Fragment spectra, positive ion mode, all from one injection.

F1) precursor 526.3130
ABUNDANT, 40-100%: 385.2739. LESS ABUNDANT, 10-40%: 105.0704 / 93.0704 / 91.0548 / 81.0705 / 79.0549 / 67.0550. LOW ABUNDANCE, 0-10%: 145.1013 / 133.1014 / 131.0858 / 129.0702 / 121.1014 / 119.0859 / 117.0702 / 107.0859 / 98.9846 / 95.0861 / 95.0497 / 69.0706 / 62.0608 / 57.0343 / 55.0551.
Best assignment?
Composition C24H49NO9P+; not identified further. Likely class: Glycerophospholipids. Confidence 0.98. Observed at 2.9 min.
Peaks: 385.2739: C18H42O6P+ (loss of C6H7NO3) | 145.1013: C11H13+ | 133.1014: C10H13+ | 131.0858: C10H11+ | 119.0859: C9H11+ | 117.0702: C9H9+ | 107.0859: C8H11+ | 105.0704: C8H9+ | 95.0861: C7H11+ | 93.0704: C7H9+ | 91.0548: C7H7+ | 81.0705: C6H9+ | 79.0549: C6H7+ | 67.0550: C5H7+ | 62.0608: C2H8NO+ | 57.0343: C3H5O+ | 55.0551: C4H7+

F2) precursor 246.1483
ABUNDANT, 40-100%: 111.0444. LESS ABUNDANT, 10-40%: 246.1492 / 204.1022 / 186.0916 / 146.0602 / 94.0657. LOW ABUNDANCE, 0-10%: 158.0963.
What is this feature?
C15H20NO2+; most likely C15H19NO2 as [M+H]+. No structure assigned. Confidence 0.82. Observed at 2.9 min.
Peaks: 246.1492: precursor | 204.1022: C12H14NO2+ (loss of C3H6) | 186.0916: C12H12NO+ (loss of C3H8O) | 158.0963: C11H12N+ (loss of C4H8O2) | 146.0602: C9H8NO+ (loss of C6H12O) | 111.0444: C6H7O2+ (loss of C9H13N) | 94.0657: C6H8N+ (loss of C9H12O2)

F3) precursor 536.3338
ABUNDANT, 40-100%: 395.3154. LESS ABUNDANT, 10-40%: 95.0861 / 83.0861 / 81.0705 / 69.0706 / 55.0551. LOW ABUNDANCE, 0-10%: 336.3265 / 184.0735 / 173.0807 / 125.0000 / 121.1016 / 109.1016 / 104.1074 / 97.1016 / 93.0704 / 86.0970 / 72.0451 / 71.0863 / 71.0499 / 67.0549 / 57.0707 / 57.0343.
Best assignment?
Composition C26H51NO8P+; not identified further. Likely class: Glycerophospholipids. Confidence 0.97. Observed at 3.1 min.
Peaks: 395.3154: C24H43O4+ (loss of C2H8NO4P) | 184.0735: C5H15NO4P+ | 121.1016: C9H13+ | 109.1016: C8H13+ | 104.1074: C5H14NO+ | 97.1016: C7H13+ | 95.0861: C7H11+ | 83.0861: C6H11+ | 81.0705: C6H9+ | 72.0451: C3H6NO+ | 71.0863: C5H11+ | 69.0706: C5H9+ | 67.0549: C5H7+ | 57.0707: C4H9+ | 55.0551: C4H7+

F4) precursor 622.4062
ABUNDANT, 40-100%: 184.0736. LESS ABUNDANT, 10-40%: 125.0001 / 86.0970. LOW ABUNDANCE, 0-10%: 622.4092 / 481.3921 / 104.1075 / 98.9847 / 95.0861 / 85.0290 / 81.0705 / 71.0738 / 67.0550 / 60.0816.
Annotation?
Composition C31H61NO9P+; not identified further. Likely class: Glycerophospholipids. Confidence 0.98. Observed at 3.2 min.
Peaks: 622.4092: precursor | 481.3921: C29H53O5+ (loss of C2H8NO4P) | 184.0736: C5H15NO4P+ | 125.0001: C2H6O4P+ | 95.0861: C7H11+ | 86.0970: C5H12N+ | 60.0816: C3H10N+

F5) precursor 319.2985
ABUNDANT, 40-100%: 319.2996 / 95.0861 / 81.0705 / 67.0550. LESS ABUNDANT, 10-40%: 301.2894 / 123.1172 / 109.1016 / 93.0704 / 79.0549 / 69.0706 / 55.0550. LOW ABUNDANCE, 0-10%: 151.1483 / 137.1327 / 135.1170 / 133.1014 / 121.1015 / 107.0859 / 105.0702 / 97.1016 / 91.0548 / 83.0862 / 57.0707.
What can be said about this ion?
Composition C22H39O+; not identified further. Likely class: Fatty Acyls. Confidence 1.00. Observed at 3.4 min.
Peaks: 319.2996: precursor | 301.2894: C22H37+ (loss of H2O) | 151.1483: C11H19+ (loss of C11H20O) | 137.1327: C10H17+ (loss of C12H22O) | 135.1170: C10H15+ (loss of C12H24O) | 133.1014: C10H13+ (loss of C12H26O) | 123.1172: C9H15+ (loss of C13H24O) | 121.1015: C9H13+ (loss of C13H26O) | 109.1016: C8H13+ | 107.0859: C8H11+ | 105.0702: C8H9+ | 97.1016: C7H13+ | 95.0861: C7H11+ | 93.0704: C7H9+ | 91.0548: C7H7+ | 83.0862: C6H11+ | 81.0705: C6H9+ | 79.0549: C6H7+ | 69.0706: C5H9+ | 67.0550: C5H7+ | 57.0707: C4H9+ | 55.0550: C4H7+

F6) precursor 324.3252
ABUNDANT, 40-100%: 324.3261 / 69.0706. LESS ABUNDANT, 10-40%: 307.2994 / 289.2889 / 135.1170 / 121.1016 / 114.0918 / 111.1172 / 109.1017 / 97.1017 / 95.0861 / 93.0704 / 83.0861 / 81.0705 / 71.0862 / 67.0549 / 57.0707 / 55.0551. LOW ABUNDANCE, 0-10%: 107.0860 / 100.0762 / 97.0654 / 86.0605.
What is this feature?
Composition C21H42NO+; not identified further. Likely class: Fatty Acyls. Confidence 1.00. Observed at 3.5 min.
Peaks: 324.3261: precursor | 307.2994: C21H39O+ (loss of NH3) | 289.2889: C21H37+ (loss of H2O + NH3) | 135.1170: C10H15+ (loss of C11H27NO) | 121.1016: C9H13+ | 114.0918: C6H12NO+ | 111.1172: C8H15+ | 109.1017: C8H13+ | 107.0860: C8H11+ | 100.0762: C5H10NO+ | 97.1017: C7H13+ | 97.0654: C6H9O+ | 95.0861: C7H11+ | 93.0704: C7H9+ | 86.0605: C4H8NO+ | 83.0861: C6H11+ | 81.0705: C6H9+ | 71.0862: C5H11+ | 69.0706: C5H9+ | 67.0549: C5H7+ | 57.0707: C4H9+ | 55.0551: C4H7+

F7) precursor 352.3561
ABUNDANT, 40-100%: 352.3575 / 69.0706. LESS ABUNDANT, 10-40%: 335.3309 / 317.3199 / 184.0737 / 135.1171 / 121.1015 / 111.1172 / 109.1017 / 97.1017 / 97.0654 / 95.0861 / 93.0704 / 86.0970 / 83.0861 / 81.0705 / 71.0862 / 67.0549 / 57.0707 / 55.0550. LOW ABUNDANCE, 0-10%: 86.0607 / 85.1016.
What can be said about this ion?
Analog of FA 22:1 amide; mass difference +14.0157, +CH2. Ion C23H46NO+, neutral C23H45NO. Probably one more CH2 (methylated form or homolog); the site is not known. Treat the relationship as a lead only. Observed at 3.6 min.
Peaks: 352.3575: precursor | 335.3309: C23H43O+ (loss of NH3) | 135.1171: C10H15+ | 121.1015: C9H13+ | 111.1172: C8H15+ | 109.1017: C8H13+ | 97.1017: C7H13+ | 97.0654: C6H9O+ | 95.0861: C7H11+ | 93.0704: C7H9+ | 86.0607: C4H8NO+ | 85.1016: C6H13+ | 83.0861: C6H11+ | 81.0705: C6H9+ | 71.0862: C5H11+ | 69.0706: C5H9+ | 67.0549: C5H7+ | 57.0707: C4H9+ | 55.0550: C4H7+

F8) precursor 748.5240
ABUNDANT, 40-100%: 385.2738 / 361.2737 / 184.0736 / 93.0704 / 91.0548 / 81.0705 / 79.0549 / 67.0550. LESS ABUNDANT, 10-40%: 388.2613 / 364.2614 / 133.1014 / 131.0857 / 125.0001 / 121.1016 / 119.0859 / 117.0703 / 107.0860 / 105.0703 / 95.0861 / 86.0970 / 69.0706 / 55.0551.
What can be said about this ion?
Composition C43H75NO7P+; not identified further. Likely class: Glycerophospholipids. Confidence 0.99. Observed at 3.8 min.
Peaks: 388.2613: C20H39NO4P+ | 364.2614: C18H39NO4P+ | 361.2737: C23H37O3+ | 184.0736: C5H15NO4P+ | 133.1014: C10H13+ | 131.0857: C10H11+ | 125.0001: C2H6O4P+ | 121.1016: C9H13+ | 119.0859: C9H11+ | 117.0703: C9H9+ | 107.0860: C8H11+ | 105.0703: C8H9+ | 95.0861: C7H11+ | 93.0704: C7H9+ | 91.0548: C7H7+ | 86.0970: C5H12N+ | 81.0705: C6H9+ | 79.0549: C6H7+ | 69.0706: C5H9+ | 67.0550: C5H7+ | 55.0551: C4H7+

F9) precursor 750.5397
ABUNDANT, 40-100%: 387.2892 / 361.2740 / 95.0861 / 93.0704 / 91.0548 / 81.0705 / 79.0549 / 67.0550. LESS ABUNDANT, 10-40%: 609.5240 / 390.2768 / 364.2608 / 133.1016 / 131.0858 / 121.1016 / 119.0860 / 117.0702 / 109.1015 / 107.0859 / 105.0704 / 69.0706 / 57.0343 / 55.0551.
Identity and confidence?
[M+H]+ of C43H76NO7P. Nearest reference: PE O-38:6; the fit is partial. Class: ether phosphatidylethanolamine. Observed at 3.9 min.
Peaks: 390.2768: C20H41NO4P+ | 387.2892: C25H39O3+ | 364.2608: C22H36O4+• | 361.2740: C23H37O3+ | 133.1016: C10H13+ | 131.0858: C10H11+ | 121.1016: C9H13+ | 119.0860: C9H11+ | 117.0702: C9H9+ | 109.1015: C8H13+ | 107.0859: C8H11+ | 105.0704: C8H9+ | 95.0861: C7H11+ | 93.0704: C7H9+ | 91.0548: C7H7+ | 81.0705: C6H9+ | 79.0549: C6H7+ | 67.0550: C5H7+

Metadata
Source: Mus musculus
Instrument: Q Exactive Plus
Material: lung tissue
Health: influenza
Extract: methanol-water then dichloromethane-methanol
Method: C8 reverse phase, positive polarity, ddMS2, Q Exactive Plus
Latitude and longitude as deposited: 35.19 N, 97.44 W
Treatment: influenza A virus infection
Dataset: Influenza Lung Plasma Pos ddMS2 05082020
